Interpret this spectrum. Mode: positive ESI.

{"spectrumId": "F1", "charge": "1+", "precMz": 278.1375, "peaks": [[278.138, 999, "precursor"], [126.054, 40, "C6H8NO2+"], [246.132, 32], [236.127, 31, "C13H18NO3+"], [260.125, 30], [218.116, 26, "C13H16NO2+"], [246.111, 24, "C14H16NO3+"], [84.044, 24, "C4H6NO+"], [128.070, 17, "C6H10NO2+"], [110.060, 17, "C6H8NO+"], [111.043, 16, "C6H7O2+"], [232.131, 16, "C14H18NO2+"], [260.088, 15], [160.111, 12, "C11H14N+"], [204.100, 12, "C12H14NO2+"], [260.163, 11], [154.049, 11, "C7H8NO3+"], [218.080, 10, "C12H12NO3+"], [98.059, 10, "C5H8NO+"], [172.060, 9, "C7H10NO4+"], [196.059, 9, "C9H10NO4+"], [83.049, 9, "C5H7O+"]]}
-> The ion is C15H20NO4+. (p = 1.00). Retention 164 s.

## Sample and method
Source given for the study: environmental samples
Extract: PPL solid-phase extraction
Method: laboratory 30
Material: algae extract 5% in marine DOM
Data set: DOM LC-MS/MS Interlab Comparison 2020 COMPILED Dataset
